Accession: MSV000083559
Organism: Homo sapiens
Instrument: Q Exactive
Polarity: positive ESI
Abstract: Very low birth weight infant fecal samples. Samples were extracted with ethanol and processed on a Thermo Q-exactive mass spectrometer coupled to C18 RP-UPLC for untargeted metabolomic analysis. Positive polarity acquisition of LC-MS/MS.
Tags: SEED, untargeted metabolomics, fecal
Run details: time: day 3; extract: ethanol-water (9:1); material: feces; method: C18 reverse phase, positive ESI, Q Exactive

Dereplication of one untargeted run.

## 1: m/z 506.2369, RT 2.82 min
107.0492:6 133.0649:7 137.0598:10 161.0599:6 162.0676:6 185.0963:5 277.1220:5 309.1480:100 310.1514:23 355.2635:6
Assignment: Likely formula C26H32O9 ([M+NH4]+, ion C26H36NO9+).
Peak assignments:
355.2635 C24H35O2+
309.1480 C20H21O3+
277.1220 C19H17O2+
185.0963 C13H13O+
161.0599 C10H9O2+
137.0598 C8H9O2+
133.0649 C9H9O+
107.0492 C7H7O+

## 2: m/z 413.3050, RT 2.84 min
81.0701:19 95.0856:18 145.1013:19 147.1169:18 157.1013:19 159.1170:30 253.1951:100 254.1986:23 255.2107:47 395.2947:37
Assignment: The ion is C27H41O3+.
Peak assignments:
395.2947 C27H39O2+ loss of H2O
255.2107 C19H27+
253.1951 C19H25+
159.1170 C12H15+
157.1013 C12H13+
147.1169 C11H15+
145.1013 C11H13+
95.0856 C7H11+
81.0701 C6H9+

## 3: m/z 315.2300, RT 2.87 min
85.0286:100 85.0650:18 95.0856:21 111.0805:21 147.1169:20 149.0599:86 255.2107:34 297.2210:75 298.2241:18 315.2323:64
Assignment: The ion is C21H31O2+.
Possible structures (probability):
16-Dehydropregnenolone, CC(=O)C1=CCC2C3CC=C4CC(O)CCC4(C)C3CCC12C as [M+H]+ 0.26
CC(=O)C1CCC23CC12CCC1C3CCC2CC(=O)CCC21C as [M+H]+ 0.05
C=C1CCC(O)CC1=CC=C1CCCC2(C)C(C(C)=O)CCC12 as [M+H]+ 0.05
21-Hydroxypregnenolone, CC12CCC(O)CC1=CCC1C2CCC2(C)C(C(=O)CO)CCC12 as [M+H-H2O]+ 0.04
CC(=O)C1=CCC2(C)C(CCC3C4CCC(=O)C4(C)CCC32)C1 as [M+H]+ 0.03
other 0.57
Peak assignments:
315.2323 C21H31O2+ (precursor)
297.2210 C21H29O+ loss of H2O
255.2107 C19H27+ loss of C2H4O2
149.0599 C9H9O2+
147.1169 C11H15+
111.0805 C7H11O+
95.0856 C7H11+
85.0650 C5H9O+
85.0286 C4H5O2+

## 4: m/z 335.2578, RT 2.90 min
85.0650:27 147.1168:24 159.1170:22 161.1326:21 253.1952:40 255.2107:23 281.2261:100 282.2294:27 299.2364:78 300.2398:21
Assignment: The ion is C21H35O3+. Likely class: Steroids and steroid derivatives.
Peak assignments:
299.2364 C21H31O+ loss of 2 H2O
281.2261 C21H29+ loss of 3 H2O
255.2107 C19H27+ loss of C2H8O3
253.1952 C19H25+ loss of C2H10O3
161.1326 C12H17+
159.1170 C12H15+
147.1168 C11H15+
85.0650 C5H9O+

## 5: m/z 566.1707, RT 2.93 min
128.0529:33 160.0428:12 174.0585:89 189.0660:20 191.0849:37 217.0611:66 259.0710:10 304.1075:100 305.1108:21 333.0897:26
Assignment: Likely formula C27H27N5O7S ([M+H]+, ion C27H28N5O7S+).
Peak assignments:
189.0660 C10H9N2O2+
174.0585 C7H12NO2S+
160.0428 C6H10NO2S+
128.0529 C6H10NS+

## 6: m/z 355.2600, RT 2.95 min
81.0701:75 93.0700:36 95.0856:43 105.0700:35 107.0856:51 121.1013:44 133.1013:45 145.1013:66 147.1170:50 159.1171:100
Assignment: The ion is C24H35O2+.
Possible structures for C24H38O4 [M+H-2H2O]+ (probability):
Apocholic acid, CC(CCC(=O)O)C1CCC2=C3CCC4CC(O)CCC4(C)C3CC(O)C21C 0.33
CC(CCC(=O)O)C1CCC2C3C(O)CC4CCC=CC4(C)C3CC(O)C12C 0.11
other 0.56
Peak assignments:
159.1171 C12H15+
147.1170 C11H15+
145.1013 C11H13+
133.1013 C10H13+
121.1013 C9H13+
107.0856 C8H11+
105.0700 C8H9+
95.0856 C7H11+
93.0700 C7H9+
81.0701 C6H9+

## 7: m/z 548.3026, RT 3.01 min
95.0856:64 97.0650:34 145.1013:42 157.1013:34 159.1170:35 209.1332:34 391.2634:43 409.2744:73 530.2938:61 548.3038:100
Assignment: The ion is C30H46NO6S+.
Peak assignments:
548.3038 C30H46NO6S+ (precursor)
530.2938 C30H44NO5S+ loss of H2O
409.2744 C27H37O3+
391.2634 C27H35O2+
209.1332 C16H17+
159.1170 C12H15+
157.1013 C12H13+
145.1013 C11H13+
97.0650 C6H9O+
95.0856 C7H11+

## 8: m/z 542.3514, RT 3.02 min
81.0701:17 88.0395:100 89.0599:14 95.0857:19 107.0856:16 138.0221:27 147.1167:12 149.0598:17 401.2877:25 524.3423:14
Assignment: Likely formula C29H51NO6S ([M+H]+, ion C29H52NO6S+).
Peak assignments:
524.3423 C29H50NO5S+ loss of H2O
149.0598 C9H9O2+
147.1167 C11H15+
138.0221 C3H8NO3S+
107.0856 C8H11+
95.0857 C7H11+
88.0395 C3H6NO2+
81.0701 C6H9+

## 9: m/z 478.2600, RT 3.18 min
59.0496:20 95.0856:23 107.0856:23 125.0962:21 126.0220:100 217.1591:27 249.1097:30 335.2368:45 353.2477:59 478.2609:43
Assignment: Likely formula C26H39NO5S ([M+H]+, ion C26H40NO5S+). Likely class: Steroids and steroid derivatives.
Possible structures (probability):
CC(CCC(=O)NCCS(=O)(=O)O)C1CCC2C3C=CC4=CC(=O)CCC4(C)C3CCC12C as [M+H]+ (in silico) 0.16
CC(CCC(=O)NCCS(=O)(=O)O)C1CCC2C3C(O)CC4=CC(=O)CCC4(C)C3CCC12C as [M+H-H2O]+ 0.05
other 0.79
Peak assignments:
478.2609 C26H40NO5S+ (precursor)
353.2477 C24H33O2+
335.2368 C24H31O+
217.1591 C15H21O+
126.0220 C2H8NO3S+
125.0962 C8H13O+
107.0856 C8H11+
95.0856 C7H11+
59.0496 C3H7O+

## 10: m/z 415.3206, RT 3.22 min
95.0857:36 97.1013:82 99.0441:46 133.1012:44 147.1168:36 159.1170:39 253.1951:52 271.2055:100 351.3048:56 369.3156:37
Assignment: The ion is C27H43O3+.
Peak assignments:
369.3156 C26H41O+ loss of CH2O2
351.3048 C26H39+ loss of CH2O2 + H2O
271.2055 C19H27O+
253.1951 C19H25+
159.1170 C12H15+
147.1168 C11H15+
133.1012 C10H13+
99.0441 C5H7O2+
97.1013 C7H13+
95.0857 C7H11+

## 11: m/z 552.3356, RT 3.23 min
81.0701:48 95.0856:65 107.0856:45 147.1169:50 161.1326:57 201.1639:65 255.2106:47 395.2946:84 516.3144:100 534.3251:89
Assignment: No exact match. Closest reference: Cys-UDCA, CC(CCC(=O)NC(CS)C(=O)O)C1CCC2C3C(O)CC4CC(O)CCC4(C)C3CCC12C ([M+H]+ 496.3091), shifted by +56.0262 (+C3H4O). Ion C30H50NO6S+, neutral C30H49NO6S. The scaffold is a hypothesis.
Peak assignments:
516.3144 C30H46NO4S+ loss of 2 H2O
395.2946 C27H39O2+
255.2106 C19H27+
201.1639 C15H21+
161.1326 C12H17+
147.1169 C11H15+
107.0856 C8H11+
95.0856 C7H11+
81.0701 C6H9+

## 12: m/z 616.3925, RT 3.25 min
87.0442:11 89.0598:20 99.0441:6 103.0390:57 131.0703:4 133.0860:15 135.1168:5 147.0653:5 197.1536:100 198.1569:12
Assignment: Likely formula C28H54O13 ([M+NH4]+, ion C28H58NO13+).
Peak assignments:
197.1536 C12H21O2+
147.0653 C6H11O4+
135.1168 C10H15+
133.0860 C6H13O3+
131.0703 C6H11O3+
103.0390 C4H7O3+
99.0441 C5H7O2+
89.0598 C4H9O2+
87.0442 C4H7O2+

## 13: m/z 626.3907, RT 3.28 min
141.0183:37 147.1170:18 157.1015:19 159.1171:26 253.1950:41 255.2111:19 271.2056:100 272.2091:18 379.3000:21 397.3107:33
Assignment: Likely formula C33H52O10 ([M+NH4]+, ion C33H56NO10+). Likely class: Steroids and steroid derivatives.
Peak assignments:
397.3107 C27H41O2+
271.2056 C19H27O+
255.2111 C19H27+
253.1950 C19H25+
159.1171 C12H15+
157.1015 C12H13+
147.1170 C11H15+
141.0183 C6H5O4+

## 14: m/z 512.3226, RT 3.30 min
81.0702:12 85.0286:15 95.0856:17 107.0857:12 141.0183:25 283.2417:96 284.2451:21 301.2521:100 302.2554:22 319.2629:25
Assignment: Likely formula C27H42O8 ([M+NH4]+, ion C27H46NO8+). Likely class: Steroids and steroid derivatives.
Possible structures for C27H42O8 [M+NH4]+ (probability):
CC(=O)C1CCC2C3CCC4CC(OC5OC(C(=O)O)C(O)C(O)C5O)CCC4(C)C3CCC12C (in silico) 0.19
other 0.81
Peak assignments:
319.2629 C21H35O2+
301.2521 C21H33O+
283.2417 C21H31+
141.0183 C6H5O4+
107.0857 C8H11+
95.0856 C7H11+
85.0286 C4H5O2+
81.0702 C6H9+

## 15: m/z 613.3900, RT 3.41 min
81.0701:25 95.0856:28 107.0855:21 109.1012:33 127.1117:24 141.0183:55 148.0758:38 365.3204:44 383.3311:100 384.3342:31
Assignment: Likely formula C33H56O10 ([M+H]+, ion C33H57O10+). Likely class: Steroids and steroid derivatives.
Peak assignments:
383.3311 C27H43O+
141.0183 C6H5O4+
127.1117 C8H15O+
109.1012 C8H13+
107.0855 C8H11+
95.0856 C7H11+
81.0701 C6H9+

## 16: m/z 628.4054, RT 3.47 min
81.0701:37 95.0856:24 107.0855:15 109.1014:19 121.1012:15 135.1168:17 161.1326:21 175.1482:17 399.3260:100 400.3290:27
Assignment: Likely formula C33H54O10 ([M+NH4]+, ion C33H58NO10+).
Peak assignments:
399.3260 C27H43O2+
175.1482 C13H19+
161.1326 C12H17+
135.1168 C10H15+
121.1012 C9H13+
109.1014 C8H13+
107.0855 C8H11+
95.0856 C7H11+
81.0701 C6H9+

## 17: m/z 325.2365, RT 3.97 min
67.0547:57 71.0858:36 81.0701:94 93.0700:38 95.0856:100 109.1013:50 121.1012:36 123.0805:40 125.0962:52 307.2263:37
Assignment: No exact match. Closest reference: 8-hydroxy-8-(3-octyloxiran-2-yl)octanoic acid, CCCCCCCCC1OC1C(O)CCCCCCC(=O)O ([M+H-2H2O]+ 279.2319), shifted by +46.0055 (+CH2O2). That gives C19H33O4+. The scaffold is a hypothesis.
Peak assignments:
307.2263 C19H31O3+ loss of H2O
123.0805 C8H11O+
121.1012 C9H13+
109.1013 C8H13+
95.0856 C7H11+
93.0700 C7H9+
81.0701 C6H9+
71.0858 C5H11+
67.0547 C5H7+

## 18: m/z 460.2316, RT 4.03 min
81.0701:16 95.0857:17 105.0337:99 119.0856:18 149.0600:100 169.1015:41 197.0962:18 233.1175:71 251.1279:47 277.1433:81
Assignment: Likely formula C25H30O7 ([M+NH4]+, ion C25H34NO7+).
Peak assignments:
277.1433 C16H21O4+
251.1279 C14H19O4+
233.1175 C14H17O3+
197.0962 C14H13O+
169.1015 C13H13+
149.0600 C9H9O2+
119.0856 C9H11+
105.0337 C7H5O+
95.0857 C7H11+
81.0701 C6H9+

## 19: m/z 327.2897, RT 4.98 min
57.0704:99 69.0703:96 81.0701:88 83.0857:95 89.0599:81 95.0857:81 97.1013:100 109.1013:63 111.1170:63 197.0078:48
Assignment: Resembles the [M+H-H2O]+ spectrum of 9,10-Dihydroxystearic acid (CCCCCCCCC(O)C(O)CCCCCCCC(=O)O, m/z 299.2581); the precursor differs by +C2H4. Ion formula C20H39O3+. The formula is firmer than the structure.
Peak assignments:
111.1170 C8H15+
109.1013 C8H13+
97.1013 C7H13+
95.0857 C7H11+
83.0857 C6H11+
81.0701 C6H9+
69.0703 C5H9+
57.0704 C4H9+

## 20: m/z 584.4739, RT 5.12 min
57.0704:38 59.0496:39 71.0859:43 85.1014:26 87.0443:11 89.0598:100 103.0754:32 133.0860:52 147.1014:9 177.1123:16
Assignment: Likely formula C30H62O9 ([M+NH4]+, ion C30H66NO9+).
Possible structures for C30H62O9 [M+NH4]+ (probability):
CCCCCCCCCCCCCOCCOCCOCCOCCOCCOCCOCCOCCOC 0.30
CCCCCCCCCCCCCCOCCOCCOCCOCCOCCOCCOCCOCCO 0.12
other 0.58
Peak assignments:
177.1123 C8H17O4+
147.1014 C7H15O3+
133.0860 C6H13O3+
103.0754 C5H11O2+
89.0598 C4H9O2+
87.0443 C4H7O2+
85.1014 C6H13+
71.0859 C5H11+
59.0496 C3H7O+
57.0704 C4H9+

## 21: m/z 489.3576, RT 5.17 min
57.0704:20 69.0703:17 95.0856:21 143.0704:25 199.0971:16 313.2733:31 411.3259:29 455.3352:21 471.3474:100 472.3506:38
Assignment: The ion is C30H49O5+.
Peak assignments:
471.3474 C30H47O4+ loss of H2O
411.3259 C28H43O2+ loss of C2H6O3
313.2733 C19H37O3+
199.0971 C10H15O4+
143.0704 C7H11O3+
95.0856 C7H11+
69.0703 C5H9+
57.0704 C4H9+

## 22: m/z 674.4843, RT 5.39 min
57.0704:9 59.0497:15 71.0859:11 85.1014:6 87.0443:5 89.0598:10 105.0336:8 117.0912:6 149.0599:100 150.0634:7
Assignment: Likely formula C36H64O10 ([M+NH4]+, ion C36H68NO10+). Likely class: Benzene and substituted derivatives.
Possible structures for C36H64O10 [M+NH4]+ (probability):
CCCCCCCCCCCCCOCCOCCOCCOCCOCCOCCOCCOCCOC(=O)c1ccccc1 0.43
other 0.57
Peak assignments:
149.0599 C9H9O2+
117.0912 C6H13O2+
105.0336 C7H5O+
87.0443 C4H7O2+
85.1014 C6H13+
71.0859 C5H11+
59.0497 C3H7O+
57.0704 C4H9+

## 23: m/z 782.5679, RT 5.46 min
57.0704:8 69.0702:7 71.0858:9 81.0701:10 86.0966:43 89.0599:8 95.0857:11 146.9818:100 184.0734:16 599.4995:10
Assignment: Lipid PC 34:1 (C42H82NO8P, [M+Na]+); chains and positions are not fixed.
Peak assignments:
146.9818 C2H5NaO4P+
95.0857 C7H11+
86.0966 C5H12N+
81.0701 C6H9+
71.0858 C5H11+
69.0702 C5H9+
57.0704 C4H9+

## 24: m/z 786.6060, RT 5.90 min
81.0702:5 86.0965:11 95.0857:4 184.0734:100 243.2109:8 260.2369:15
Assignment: The ion is C44H85NO8P+.
Peak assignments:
260.2369 C18H30N+
243.2109 C18H27+
184.0734 C5H15NO4P+
95.0857 C7H11+
86.0965 C5H12N+
81.0702 C6H9+

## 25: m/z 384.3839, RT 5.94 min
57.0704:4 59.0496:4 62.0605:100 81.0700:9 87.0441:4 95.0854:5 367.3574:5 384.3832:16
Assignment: N-acylethanolamine; NAE 22:0; C24H49NO2; [M+H]+.
Peak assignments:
384.3832 C24H50NO2+ (precursor)
367.3574 C24H47O2+ loss of NH3
95.0854 C7H11+
87.0441 C4H7O2+
81.0700 C6H9+
62.0605 C2H8NO+
59.0496 C3H7O+
57.0704 C4H9+

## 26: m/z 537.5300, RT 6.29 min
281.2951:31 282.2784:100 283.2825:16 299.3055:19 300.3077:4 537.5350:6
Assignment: No confident match or formula.

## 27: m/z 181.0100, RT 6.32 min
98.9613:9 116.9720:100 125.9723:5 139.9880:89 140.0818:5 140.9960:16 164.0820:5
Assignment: Unassigned.

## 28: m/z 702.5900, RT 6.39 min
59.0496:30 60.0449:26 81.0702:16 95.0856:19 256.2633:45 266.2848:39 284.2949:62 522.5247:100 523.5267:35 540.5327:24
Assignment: Likely formula C40H79NO8 ([M+H]+, ion C40H80NO8+).
Peak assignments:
540.5327 C34H70NO3+
522.5247 C34H68NO2+
284.2949 C18H38NO+
266.2848 C18H36N+
256.2633 C16H34NO+
95.0856 C7H11+
81.0702 C6H9+
60.0449 C2H6NO+
59.0496 C3H7O+

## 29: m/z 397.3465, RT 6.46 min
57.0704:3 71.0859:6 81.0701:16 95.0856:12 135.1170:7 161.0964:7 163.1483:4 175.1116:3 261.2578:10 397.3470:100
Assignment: Likely formula C28H44O ([M+H]+, ion C28H45O+). Likely class: Steroids and steroid derivatives.
Peak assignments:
397.3470 C28H45O+ (precursor)
261.2578 C19H33+
175.1116 C12H15O+
163.1483 C12H19+
161.0964 C11H13O+
135.1170 C10H15+
95.0856 C7H11+
81.0701 C6H9+
71.0859 C5H11+
57.0704 C4H9+

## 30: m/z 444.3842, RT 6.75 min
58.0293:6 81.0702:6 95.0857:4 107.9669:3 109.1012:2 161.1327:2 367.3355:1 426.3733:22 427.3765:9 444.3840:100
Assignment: The ion is C29H50NO2+.
Peak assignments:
444.3840 C29H50NO2+ (precursor)
426.3733 C29H48NO+ loss of H2O
367.3355 C27H43+ loss of C2H7NO2
161.1327 C12H17+
109.1012 C8H13+
95.0857 C7H11+
81.0702 C6H9+
58.0293 C2H4NO+

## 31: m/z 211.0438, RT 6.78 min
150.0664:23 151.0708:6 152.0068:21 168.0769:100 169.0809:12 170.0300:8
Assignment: No confident match or formula.

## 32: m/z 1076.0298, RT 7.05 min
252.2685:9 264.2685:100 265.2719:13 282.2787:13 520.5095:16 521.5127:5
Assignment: The ion is C68H135N2O6+.
Peak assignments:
282.2787 C18H36NO+
264.2685 C18H34N+
252.2685 C17H34N+
